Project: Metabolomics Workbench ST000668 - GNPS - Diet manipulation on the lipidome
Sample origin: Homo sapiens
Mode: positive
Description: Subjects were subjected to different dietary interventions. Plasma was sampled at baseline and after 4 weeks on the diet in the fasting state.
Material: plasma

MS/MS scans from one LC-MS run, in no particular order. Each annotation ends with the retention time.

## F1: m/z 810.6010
[810.5925 (1000) (C46H85NO8P+ (precursor)); 184.0721 (369) (C5H15NO4P+); 808.0005 (63); 184.9595 (20); 124.9994 (19) (C2H6O4P+); 524.3672 (16) (C26H55NO7P+); 185.0670 (16); 808.5748 (15); 184.8492 (10); 185.1662 (8); 184.8636 (8); 86.0972 (8)]
Interpretation: [M+H]+ of PC 38:4, C46H84NO8P (rule-based lipid annotation). Retention time: 7.1 min.

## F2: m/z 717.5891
[717.5878 (1000) (C40H82N2O6P+ (precursor)); 184.0733 (496) (C5H15NO4P+); 705.5873 (186)]
Interpretation: SM 35:1;O2, C40H81N2O6P, [M+H]+; sphingomyelin by its class-specific fragments. Retention time: 6.2 min.

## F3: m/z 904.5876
[627.5336 (1000) (C41H71O4+); 603.5337 (288) (C39H71O4+); 904.5888 (171) (C47H87NO13P+ (precursor)); 887.5609 (165) (C47H84O13P+ loss of NH3); 730.5333 (91); 752.5183 (67); 863.6251 (54); 880.5829 (50); 341.3038 (48) (C21H41O3+); 800.5783 (43) (C44H83NO9P+); 845.6175 (39); 863.5648 (36); 521.5116 (21)]
Interpretation: PI 38:4, C47H83O13P, [M+NH4]+; phosphatidylinositol by its class-specific fragments. Retention time: 5.9 min.

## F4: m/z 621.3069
[621.3071 (1000) (C33H51O7P2+ (precursor)); 509.1821 (210) (C25H35O7P2+); 565.2442 (139) (C29H43O7P2+ loss of C4H8); 453.1194 (64) (C21H27O7P2+); 335.1748 (41); 223.0504 (41); 279.1132 (39); 271.2041 (28) (C19H27O+); 433.1510 (22) (C19H31O7P2+); 569.2381 (15); 397.0569 (12); 215.1412 (12); 619.3208 (8); 241.0610 (7); 297.1236 (6); 377.0904 (6)]
Interpretation: Likely formula C33H50O7P2 ([M+H]+, ion C33H51O7P2+). Retention time: 4.6 min.
Candidates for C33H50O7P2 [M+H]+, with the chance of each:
CC(C)(C)c1ccc(OP2OCC3(CO2)COP(=O)(Oc2ccc(C(C)(C)C)cc2C(C)(C)C)OC3)c(C(C)(C)C)c1 (0.30)
CC(C)(C)c1ccc(OP2(=O)OCC3(CO2)COP(=O)(c2ccc(C(C)(C)C)cc2C(C)(C)C)OC3)c(C(C)(C)C)c1 (in silico) (0.04)
something else (0.66)

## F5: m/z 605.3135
[605.3104 (1000) (C33H51O6P2+ (precursor)); 279.1133 (418); 335.1758 (321); 271.2050 (190) (C19H27O+); 223.0513 (138) (C11H12O3P+); 549.2501 (91); 297.1243 (76); 215.1423 (67) (C15H19O+); 493.1882 (64); 343.0849 (58); 241.0618 (41); 361.0956 (35); 243.1735 (32) (C17H23O+); 213.1630 (29) (C16H21+); 603.3769 (29); 437.1259 (26); 417.1573 (22); 159.0798 (21) (C11H11O+)]
Interpretation: Level 3: C33H50O6P2 | [M+H]+ | Bis (2,4-di-tert-butylphenyl) pentaerythritol diphosphite or isomer | CC(C)(C)c1ccc(OP2OCC3(CO2)COP(Oc2ccc(C(C)(C)C)cc2C(C)(C)C)OC3)c(C(C)(C)C)c1. Retention time: 7.3 min.

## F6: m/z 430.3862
[430.3867 (1000) (C25H52NO4+ (precursor)); 174.1480 (183) (C9H20NO2+); 297.2769 (169) (C19H37O2+); 325.3093 (88) (C21H41O2+); 156.1366 (56); 342.3344 (44) (C21H44NO2+ loss of C4H8O2); 412.3810 (21); 307.2987 (16); 370.3081 (15); 413.3641 (12) (C25H49O4+ loss of NH3); 342.0953 (11); 370.3573 (11); 289.2893 (9); 370.3722 (8); 353.3390 (7) (C23H45O2+ loss of C2H7NO2); 213.1910 (7); 199.1678 (7); 241.2133 (5)]
Interpretation: Likely formula C25H51NO4 ([M+H]+, ion C25H52NO4+). Likely class: Fatty Acyls. Retention time: 4.1 min.
Candidates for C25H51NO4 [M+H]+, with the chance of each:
CCCCCCCCCCCCCCCC(=O)OC(C)CN(CC(C)O)CC(C)O (in silico) (0.17)
something else (0.83)

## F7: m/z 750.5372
[750.5411 (1000) (C43H77NO7P+ (precursor)); 724.5248 (411) (C41H75NO7P+ loss of C2H2); 609.5222 (313); 361.2727 (313) (C23H37O3+); 364.2603 (110) (C18H39NO4P+); 390.2759 (86) (C20H41NO4P+); 387.2883 (75) (C25H39O3+); 583.5051 (62) (C39H67O3+); 484.2793 (23) (C25H43NO6P+); 266.2833 (15); 279.2665 (15); 203.1778 (15); 386.2757 (12); 269.2254 (12); 706.5124 (10)]
Interpretation: [M+H]+ of PE O-38:6, C43H76NO7P. Retention time: 6.8 min.

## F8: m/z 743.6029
[184.0730 (1000) (C5H15NO4P+); 734.5659 (415); 185.0755 (104); 602.5187 (29); 741.1932 (26)]
Interpretation: Lipid: SM 37:2;O2 (C42H83N2O6P, [M+H]+). Retention time: 6.8 min.

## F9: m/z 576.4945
[559.4695 (1000) (C36H63O4+ loss of NH3); 576.4949 (792) (C36H66NO4+ (precursor)); 279.2307 (713) (C18H31O2+); 541.4586 (148) (C36H61O3+ loss of H2O + NH3); 523.4497 (60) (C36H59O2+ loss of 2 H2O + NH3); 447.3463 (53) (C28H47O4+); 531.2728 (34); 209.1526 (24); 261.2195 (22); 137.1314 (20); 173.1310 (20)]
Interpretation: Likely formula C36H62O4 ([M+NH4]+, ion C36H66NO4+). Likely class: Fatty Acyls. Retention time: 4.0 min.

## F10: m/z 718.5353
[577.5168 (1000) (C37H69O4+); 718.5438 (971) (C39H77NO8P+ (precursor)); 184.0721 (168) (C5H15NO4P+); 520.5055 (147) (C34H66NO2+); 264.2671 (127) (C18H34N+)]
Interpretation: Formula only (level 4): ion C39H77NO8P+; adduct uncertain. Retention time: 6.9 min.

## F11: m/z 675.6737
[338.3412 (1000) (C22H44NO+); 675.6746 (408) (C44H87N2O2+ (precursor)); 321.3150 (108) (C22H41O+); 303.3043 (49) (C22H39+); 360.3234 (20)]
Interpretation: Composition C44H87N2O2+; not identified further. Likely class: Fatty Acyls. Retention time: 4.5 min.

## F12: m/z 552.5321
[534.5215 (1000) (C35H68NO2+ loss of H2O); 264.2678 (845) (C18H34N+); 552.5329 (176) (C35H70NO3+ (precursor)); 282.2786 (112) (C18H36NO+); 516.5117 (106) (C35H66NO+ loss of 2 H2O); 252.2678 (71) (C17H34N+); 504.5115 (30)]
Interpretation: Fragments are those of a ceramide. Mass fits Cer 18:1;O2/17:0, C35H69NO3, as [M+H]+. Retention time: 7.3 min.

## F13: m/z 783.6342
[184.0731 (1000) (C5H15NO4P+); 763.5919 (621); 724.4930 (109); 600.5006 (71); 185.0759 (60); 762.5902 (27); 578.5212 (22); 186.0772 (20)]
Interpretation: Fragments are those of a sphingomyelin. Mass fits SM 40:3;O2, C45H87N2O6P, as [M+H]+. Retention time: 6.9 min.

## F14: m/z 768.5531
[627.5331 (1000) (C41H71O4+); 184.0729 (195) (C5H15NO4P+); 341.3045 (77) (C21H41O3+)]
Interpretation: Composition C43H79NO8P+; not identified further. Likely class: Glycerophospholipids. Retention time: 7.1 min.

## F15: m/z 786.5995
[786.5937 (1000) (C44H85NO8P+ (precursor)); 184.0722 (346) (C5H15NO4P+); 784.0801 (74); 184.9592 (25); 124.9996 (23) (C2H6O4P+); 185.0650 (21); 185.1662 (16); 524.3686 (14) (C26H55NO7P+); 184.8621 (14); 184.8498 (10); 86.0974 (10); 603.5308 (8); 522.3527 (7)]
Interpretation: Level 3: PC 36:2 | C44H84NO8P | [M+H]+. Only the total of carbons and double bonds is known. Retention time: 7.0 min.

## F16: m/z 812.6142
[812.6100 (1000) (C46H87NO8P+ (precursor)); 184.0726 (345) (C5H15NO4P+); 810.0126 (47); 794.5989 (21); 185.0738 (14); 184.9600 (13); 124.9997 (12); 524.3685 (11)]
Interpretation: [M+H]+ of PC 38:3, C46H86NO8P (rule-based lipid annotation). Retention time: 7.4 min.

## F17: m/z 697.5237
[697.5212 (1000) (C37H75N2NaO6P+ (precursor)); 638.4487 (297) (C34H66NNaO6P+ loss of C3H9N); 514.4572 (181) (C32H61NNaO2+); 695.2928 (7)]
Interpretation: [M+Na]+ of SM 32:1;O2, C37H75N2O6P. Retention time: 5.2 min.

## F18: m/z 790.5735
[790.5717 (1000) (C46H81NO7P+ (precursor)); 184.0728 (304) (C5H15NO4P+); 784.5809 (135); 649.5162 (13); 124.9995 (6); 550.3267 (6)]
Interpretation: ether phosphatidylcholine; PC O-38:7; C46H80NO7P; [M+H]+. Retention time: 6.6 min.
